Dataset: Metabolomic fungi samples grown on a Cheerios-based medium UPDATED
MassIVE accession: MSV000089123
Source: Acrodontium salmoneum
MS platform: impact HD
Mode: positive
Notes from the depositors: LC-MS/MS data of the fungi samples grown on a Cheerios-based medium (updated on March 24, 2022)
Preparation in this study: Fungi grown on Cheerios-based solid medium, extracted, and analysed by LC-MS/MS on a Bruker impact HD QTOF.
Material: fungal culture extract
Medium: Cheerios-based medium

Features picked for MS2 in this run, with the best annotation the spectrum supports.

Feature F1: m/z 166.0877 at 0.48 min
77.0399 14
79.0548 25 C6H7+ (loss of C3H5NO2)
91.0558 7
93.0704 11 C7H9+ (loss of C2H3NO2)
95.0494 14 C6H7O+ (loss of C3H5NO)
103.0548 78 C8H7+ (loss of CH5NO2)
104.0564 12
120.0814 100 C8H10N+ (loss of CH2O2)
121.0872 8
138.0536 15
Interpretation: Tentative: Phenylalanine (C9H11NO2, [M+H]+), NC(Cc1ccccc1)C(=O)O, or a close isomer. (Organic acids and derivatives / Carboxylic acids and derivatives)

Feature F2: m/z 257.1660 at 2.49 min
129.0715 6
154.0680 8
156.0807 14 C11H10N+
167.0734 23 C12H9N+•
168.0811 100 C12H10N+ (loss of C4H11NO)
169.0848 17
192.0819 10
193.0895 22 C14H11N+•
208.1124 35 C15H14N+ (loss of CH7NO)
226.1224 7
Interpretation: C16H21N2O+; most likely C16H20N2O as [M+H]+. No structure assigned.
Ranked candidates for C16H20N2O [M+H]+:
Chanoclavine-I, CNC1Cc2c[nH]c3cccc(c23)C1C=C(C)CO (22%)
none of these (78%)

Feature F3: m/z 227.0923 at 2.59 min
141.0551 30 C7H9O3+ (loss of C4H6O2)
155.0708 14 C8H11O3+ (loss of C3H4O2)
183.0662 100 C9H11O4+ (loss of C2H4O)
184.0690 8
227.0925 6 precursor
Interpretation: C11H15O5+; most likely C11H14O5 as [M+H]+. No structure assigned. Class: Pyrans.
Ranked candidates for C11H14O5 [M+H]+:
Cc1c(O)c2c(oc1=O)C(C)(O)C(C)OC2 (35%)
pyrenocine S, COc1cc(=O)oc2c1COC(C)C2(C)O (12%)
none of these (53%)

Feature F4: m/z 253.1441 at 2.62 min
91.0551 70 C7H7+
95.0501 100 C6H7O+
105.0704 84 C8H9+
107.0497 81 C7H7O+
117.0710 62 C9H9+
119.0855 71 C9H11+
121.0653 71 C8H9O+
129.0706 51 C10H9+
133.0653 92 C9H9O+
147.0808 74 C10H11O+
Interpretation: Ion formula C14H21O4+; adduct and structure open.

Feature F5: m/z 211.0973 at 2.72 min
79.0564 32
81.0696 35 C6H9+
83.0141 84 C4H3O2+
91.0550 83 C7H7+
109.0648 41 C7H9O+
119.0861 67 C9H11+ (loss of C2H4O4)
121.0658 34 C8H9O+ (loss of C3H6O3)
137.0967 47 C9H13O+ (loss of C2H2O3)
167.0701 43 C9H11O3+ (loss of C2H4O)
211.0975 100 precursor
Interpretation: Ion formula C11H15O4+; adduct and structure open.

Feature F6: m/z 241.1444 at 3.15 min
91.0536 18 C7H7+
111.0818 35 C7H11O+
123.0791 24
125.0602 33 C7H9O2+
139.0744 28
140.0834 26
167.0713 64 C9H11O3+ (loss of C4H10O)
168.0789 100 C9H12O3+•
169.0825 18
223.1341 33 C13H19O3+ (loss of H2O)
Interpretation: Ion formula C13H21O4+; adduct and structure open.

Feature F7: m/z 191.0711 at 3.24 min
77.0398 5 C6H5+
105.0460 4
107.0502 8 C7H7O+ (loss of C4H4O2)
123.0440 3
123.0815 3
125.0617 6
151.0405 28 C8H7O3+ (loss of C3H4)
176.0497 6
189.0558 5
191.0715 100 precursor
Interpretation: Ion formula C11H11O3+; adduct and structure open. Another ion of the same compound would help confirm this.

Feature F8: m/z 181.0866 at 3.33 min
77.0409 19
79.0548 24 C6H7+
83.0140 53 C4H3O2+ (loss of C6H10O)
91.0553 88 C7H7+ (loss of C3H6O3)
95.0505 23 C6H7O+ (loss of C4H6O2)
104.0616 26 C8H8+•
105.0455 24
117.0702 20 C9H9+ (loss of CH2O2 + H2O)
163.0759 87 C10H11O2+ (loss of H2O)
181.0867 100 precursor
Interpretation: C10H13O3+; most likely C10H12O3 as [M+H]+. No structure assigned.
Ranked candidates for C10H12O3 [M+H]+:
desmethylnectriapyrone, CC=C(C)c1cc(O)c(C)c(=O)o1 (21%)
6-ethyl-2,4-dihydroxy-3-methylbenzaldehyde, CCc1cc(O)c(C)c(O)c1C=O (5%)
none of these (74%)

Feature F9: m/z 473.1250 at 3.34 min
321.0556 42
335.0725 32
407.0912 33
425.1047 39 C20H10FN10O+ (loss of CH4O2)
427.1028 31 C19H11N10O3+ (loss of C2H3F)
437.1025 42 C21H10FN10O+ (loss of 2 H2O)
439.1014 34 C20H11N10O3+ (loss of CH3F)
455.1156 60 C21H12FN10O2+ (loss of H2O)
457.1122 34
473.1237 100 precursor
Interpretation: Formula only (level 4): ion C21H14FN10O3+; adduct uncertain.

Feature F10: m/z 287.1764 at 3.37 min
130.0657 21 C9H8N+
144.0817 90 C10H10N+
154.0663 48 C11H8N+
155.0713 24
156.0811 34 C11H10N+
158.0972 58 C11H12N+
168.0809 24 C12H10N+
181.0892 25 C13H11N+•
196.1131 100 C14H14N+ (loss of C3H9NO2)
200.1442 70 C14H18N+ (loss of C3H5NO2)
Interpretation: C17H23N2O2+; most likely C17H22N2O2 as [M+H]+. No structure assigned.
Ranked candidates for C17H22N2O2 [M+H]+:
CNC(Cc1c[nH]c2cccc(CC=C(C)C)c12)C(=O)O (13%)
CC(C)CC1c2[nH]c3ccccc3c2CC(C(=O)O)N1C (in silico) (7%)
none of these (80%)

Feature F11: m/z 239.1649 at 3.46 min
91.0549 78 C7H7+
95.0864 49 C7H11+
105.0703 97 C8H9+
117.0701 54 C9H9+
119.0859 100 C9H11+
129.0705 41 C10H9+
133.0662 55
133.1022 71 C10H13+
143.0857 45 C11H11+ (loss of C3H12O3)
175.1495 47 C13H19+ (loss of CH2O2 + H2O)
Interpretation: C14H23O3+; most likely C14H22O3 as [M+H]+. No structure assigned.

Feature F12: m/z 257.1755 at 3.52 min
91.0550 86 C7H7+
105.0705 85 C8H9+
119.0860 100 C9H11+
129.0705 50 C10H9+
133.0653 59 C9H9O+
133.1018 80 C10H13+
147.0810 43
151.0759 56
175.1488 84 C13H19+ (loss of CH6O4)
203.1439 54 C14H19O+ (loss of 3 H2O)
Interpretation: C14H25O4+; most likely C14H24O4 as [M+H]+. No structure assigned.

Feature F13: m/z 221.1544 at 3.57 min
91.0552 36 C7H7+
103.0553 25 C8H7+
105.0702 18 C8H9+
115.0548 54 C9H7+
116.0619 15 C9H8+•
117.0708 100 C9H9+
129.0703 19
131.0856 43 C10H11+ (loss of C4H10O2)
145.0650 72
159.0807 15 C11H11O+ (loss of C3H10O)
Interpretation: Ion formula C14H21O2+; adduct and structure open.

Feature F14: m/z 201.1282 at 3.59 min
115.0558 19
116.0620 7
117.0708 15 C9H9+ (loss of C5H8O)
127.0550 6 C10H7+ (loss of C4H10O)
129.0687 6
131.0859 7 C10H11+ (loss of C4H6O)
144.0580 10 C10H8O+•
145.0651 100 C10H9O+ (loss of C4H8)
146.0691 9
155.0614 17
Interpretation: C14H17O+; most likely C14H16O as [M+H]+. No structure assigned.
Ranked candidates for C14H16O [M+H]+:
2-Isobutoxynaphthalene, CC(C)COc1ccc2ccccc2c1 (22%)
2-butoxynaphthalene, CCCCOc1ccc2ccccc2c1 (8%)
1-butoxynaphthalene, CCCCOc1cccc2ccccc12 (4%)
none of these (66%)

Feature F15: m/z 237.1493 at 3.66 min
91.0558 34
93.0704 29 C7H9+
105.0679 23
107.0867 21 C8H11+
117.0704 100 C9H9+
119.0867 30 C9H11+
129.0699 22 C10H9+
131.0862 29 C10H11+
159.1172 30 C12H15+ (loss of C2H6O3)
177.1281 20 C12H17O+ (loss of C2H4O2)
Interpretation: Ion formula C14H21O3+; adduct and structure open.

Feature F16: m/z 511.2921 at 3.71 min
72.0819 15 C4H10N+
120.0814 97 C8H10N+
121.0844 9
166.0871 15 C9H12NO2+
171.1497 13 C9H19N2O+
219.1500 100 C13H19N2O+
220.1527 18
247.1448 51 C14H19N2O2+
248.1474 8
265.1557 21 C14H21N2O3+
Interpretation: C28H39N4O5+; most likely C28H38N4O5 as [M+H]+. No structure assigned.
Ranked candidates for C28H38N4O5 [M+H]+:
CC(C)C(N)C(=O)NC(Cc1ccccc1)C(=O)NC(Cc1ccccc1)C(=O)NC(C(=O)O)C(C)C (in silico) (20%)
Bilaid A, CC(C)C(NC(=O)C(N)Cc1ccccc1)C(=O)NC(C(=O)NC(Cc1ccccc1)C(=O)O)C(C)C (5%)
none of these (75%)

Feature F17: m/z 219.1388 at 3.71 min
91.0549 37 C7H7+
105.0712 21 C8H9+
115.0551 32 C9H7+
116.0615 18
117.0705 100 C9H9+
129.0699 26 C10H9+ (loss of C4H10O2)
131.0859 72 C10H11+ (loss of C4H8O2)
145.1025 14 C11H13+ (loss of C3H6O2)
159.1179 41 C12H15+ (loss of C2H4O2)
173.1338 17 C13H17+ (loss of CH2O2)
Interpretation: Ion formula C14H19O2+; adduct and structure open. Another ion of the same compound would help confirm this.

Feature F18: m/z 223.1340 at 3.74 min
79.0550 54 C6H7+
91.0545 77 C7H7+
93.0712 61 C7H9+
95.0867 33 C7H11+
105.0708 100 C8H9+
117.0712 66 C9H9+
119.0862 34 C9H11+
128.0638 32
131.0870 58 C10H11+ (loss of C3H8O3)
145.0638 42
Interpretation: Ion formula C13H19O3+; adduct and structure open.

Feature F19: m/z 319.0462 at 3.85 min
175.0396 66 C10H7O3+
176.0431 7
231.0294 6 C12H7O5+ (loss of C3H4O3)
287.0199 100
288.0229 15
Interpretation: Ion formula C15H11O8+; adduct and structure open. Class: Benzopyrans.

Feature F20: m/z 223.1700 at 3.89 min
79.0549 45 C6H7+
91.0553 85 C7H7+
93.0709 100 C7H9+
105.0706 60 C8H9+
107.0864 47 C8H11+
117.0703 84 C9H9+
119.0863 47 C9H11+
121.1017 49 C9H13+
131.0863 100
145.1024 79 C11H13+ (loss of C3H10O2)
Interpretation: C14H23O2+; most likely C14H22O2 as [M+H]+. No structure assigned.

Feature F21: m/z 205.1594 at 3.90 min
91.0549 77 C7H7+
93.0706 35 C7H9+
105.0705 84 C8H9+
117.0705 84 C9H9+ (loss of C5H12O)
119.0865 55 C9H11+ (loss of C5H10O)
129.0696 31
131.0862 100 C10H11+ (loss of C4H10O)
133.1025 27 C10H13+ (loss of C4H8O)
145.1009 90 C11H13+ (loss of C3H8O)
187.1500 45 C14H19+ (loss of H2O)
Interpretation: Ion formula C14H21O+; adduct and structure open.

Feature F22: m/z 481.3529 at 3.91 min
107.0862 13 C8H11+
121.1016 23 C9H13+
131.0860 27 C10H11+
145.1022 44 C11H13+
149.0968 16 C10H13O+
161.1323 12 C12H17+
177.1650 20 C13H21+
187.1486 100 C14H19+
188.1522 14
205.1599 52 C14H21O+
Interpretation: Ion formula C28H49O6+; adduct and structure open.

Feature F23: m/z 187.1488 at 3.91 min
91.0559 60
105.0707 51 C8H9+ (loss of C6H10)
115.0554 28 C9H7+ (loss of C5H12)
117.0704 100 C9H9+ (loss of C5H10)
119.0846 27
129.0721 36
130.0784 50 C10H10+•
131.0853 97 C10H11+ (loss of C4H8)
145.1009 67 C11H13+ (loss of C3H6)
187.1495 62 precursor
Interpretation: Ion formula C14H19+; adduct and structure open.

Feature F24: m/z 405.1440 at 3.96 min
97.0661 14 C6H9O+
162.0172 28
184.0760 39
185.0792 12
202.0493 20
203.0567 89 C9H7N4O2+
204.0640 47
207.0655 22
387.1367 16
405.1434 100 precursor
Interpretation: Formula only (level 4): C16H17FN8O4, [M+H]+.

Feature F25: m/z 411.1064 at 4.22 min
381.0591 31 C18H14NaO8+ (loss of C2H6)
382.0624 6
395.0753 2 C19H16NaO8+ (loss of CH4)
396.0828 4 C19H17NaO8+•
411.1064 100 precursor
Interpretation: C20H20NaO8+; most likely C20H20O8 as [M+Na]+. No structure assigned.

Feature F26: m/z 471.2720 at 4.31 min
231.0636 11 C11H12NaO4+
232.0716 100 C11H13NaO4+•
233.0781 46
234.0813 6
261.1839 64 C15H26NaO2+
262.1862 9
439.2469 6 C25H36NaO5+ (loss of CH4O)
468.2742 5
471.2725 20 precursor
Interpretation: C26H40NaO6+; most likely C26H40O6 as [M+Na]+. No structure assigned.
Ranked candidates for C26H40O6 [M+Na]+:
COC(=O)C1=C(C)C(C)(CC=C(C)CCC=C(C)CCC(O)C(C)(C)O)C(O)=C(C)C1=O (30%)
COC(=O)C1=C(C)C(C)(CC=C(C)CCC2C(C)(O)CCC(O)C2(C)C)C(=O)C(C)=C1O (13%)
COc1cc(C=CCO)cc(OC)c1OCC=C(C)CCC=C(C)CCC(O)C(C)(C)O (in silico) (6%)
none of these (51%)

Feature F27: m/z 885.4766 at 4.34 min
383.2198 8
411.2170 37 C25H31O5+
412.2220 10
443.2435 100 C26H35O6+
444.2467 26
445.2485 4
Interpretation: Ion formula C52H69O12+; adduct and structure open.

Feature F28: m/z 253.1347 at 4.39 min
169.0529 7
182.0612 8 C12H8NO+ (loss of C4H9N)
210.1164 5
211.0876 82 C13H11N2O+ (loss of C3H6)
212.0904 8
223.0873 27 C14H11N2O+ (loss of C2H6)
237.1035 17 C15H13N2O+ (loss of CH4)
238.1109 100 C15H14N2O+•
239.1149 14
253.1346 28 precursor
Interpretation: C16H17N2O+; most likely C16H16N2O as [M+H]+. No structure assigned.

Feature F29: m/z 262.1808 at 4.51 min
110.0611 9 C6H8NO+
110.0972 12 C7H12N+
138.0919 100 C8H12NO+
139.0950 8
162.0914 15 C10H12NO+
166.0869 42 C9H12NO2+ (loss of C7H12)
216.1757 9 C15H22N+ (loss of CH2O2)
234.1867 20 C15H24NO+ (loss of CO)
244.1703 11 C16H22NO+ (loss of H2O)
262.1819 10 precursor
Interpretation: Ion formula C16H24NO2+; adduct and structure open.

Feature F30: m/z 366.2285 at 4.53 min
138.0921 100 C8H12NO+
156.1018 23 C8H14NO2+
178.1239 55 C11H16NO+
184.0976 100 C9H14NO3+
185.1017 14
206.1171 10
224.1276 36
252.1247 17 C13H18NO4+
320.2250 9
366.2287 8 precursor
Interpretation: Ion formula C20H32NO5+; adduct and structure open.

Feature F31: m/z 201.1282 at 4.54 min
115.0547 26 C9H7+ (loss of C5H10O)
117.0707 26 C9H9+ (loss of C5H8O)
127.0550 15 C10H7+ (loss of C4H10O)
131.0853 13 C10H11+ (loss of C4H6O)
141.0731 11
144.0569 25 C10H8O+•
145.0652 100 C10H9O+ (loss of C4H8)
155.0609 79
159.0816 12 C11H11O+ (loss of C3H6)
169.0729 11
Interpretation: C14H17O+; most likely C14H16O as [M+H]+. No structure assigned. Class: Naphthalenes.
Ranked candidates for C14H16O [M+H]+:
2-Isobutoxynaphthalene, CC(C)COc1ccc2ccccc2c1 (22%)
2-butoxynaphthalene, CCCCOc1ccc2ccccc2c1 (8%)
1-butoxynaphthalene, CCCCOc1cccc2ccccc12 (4%)
none of these (66%)

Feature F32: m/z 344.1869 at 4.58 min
120.0455 23 C7H6NO+
162.0559 100 C9H8NO2+
163.0591 9
202.0872 29 C12H12NO2+
230.0826 12 C13H12NO3+
298.1822 7 C19H24NO2+ (loss of CH2O2)
Interpretation: Ion formula C20H26NO4+; adduct and structure open.

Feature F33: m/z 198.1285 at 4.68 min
129.0698 8 C10H9+ (loss of C4H7N)
154.0658 64 C11H8N+ (loss of C3H8)
155.0719 21
156.0814 14 C11H10N+ (loss of C3H6)
167.0745 18
168.0815 100 C12H10N+ (loss of C2H6)
169.0884 32 C12H11N+•
182.0968 42 C13H12N+ (loss of CH4)
183.1042 67 C13H13N+•
198.1285 29 precursor
Interpretation: Ion formula C14H16N+; adduct and structure open.

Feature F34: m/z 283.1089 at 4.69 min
130.0652 24 C9H8N+
142.0654 9 C10H8N+
143.0732 29 C10H9N+•
144.0802 14
171.0922 36 C11H11N2+
181.0764 26 C12H9N2+
184.0635 12 C11H8N2O+•
199.0877 100 C12H11N2O+ (loss of C4H4O2)
200.0905 10
265.0998 19
Interpretation: Ion formula C16H15N2O3+; adduct and structure open.

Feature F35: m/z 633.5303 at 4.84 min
97.1019 19 C7H13+
141.1272 31 C9H17O+
155.1441 24 C10H19O+
245.2280 36 C18H29+
253.2550 23
263.2386 63 C18H31O+
281.2482 88 C18H33O2+
282.2519 16
299.2603 100 C18H35O3+
339.2530 21 C20H35O4+
Interpretation: Ion formula C36H73O8+; adduct and structure open. Class: Fatty Acyls.

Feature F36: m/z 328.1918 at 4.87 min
120.0449 40 C7H6NO+
146.0609 48 C9H8NO+
174.0555 24 C10H8NO2+
202.0871 100 C12H12NO2+
203.0915 15
226.0863 20 C14H12NO2+
230.0822 66 C13H12NO3+ (loss of C7H14)
298.1815 15 C19H24NO2+ (loss of CH2O)
308.1667 16
326.1757 22
Interpretation: Ion formula C20H26NO3+; adduct and structure open.

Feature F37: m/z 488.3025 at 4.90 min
120.0817 12 C8H10N+
133.0657 9 C9H9O+
225.0769 10 C11H13O5+
264.1589 9
288.1595 9 C17H22NO3+
306.1711 100 C17H24NO4+
307.1741 23
442.2960 14 C27H40NO4+ (loss of CH2O2)
470.2924 15 C28H40NO5+ (loss of H2O)
488.3013 42 precursor
Interpretation: Ion formula C28H42NO6+; adduct and structure open.

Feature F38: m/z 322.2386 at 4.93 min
122.0966 7 C8H12N+
124.0766 5 C7H10NO+
140.1078 100 C8H14NO+
141.1109 8
180.1390 35 C11H18NO+
181.1419 4
208.1348 10 C12H18NO2+
276.2330 17 C18H30NO+ (loss of CH2O2)
304.2282 5 C19H30NO2+ (loss of H2O)
322.2393 5 precursor
Interpretation: C19H32NO3+; most likely C19H31NO3 as [M+H]+. No structure assigned.
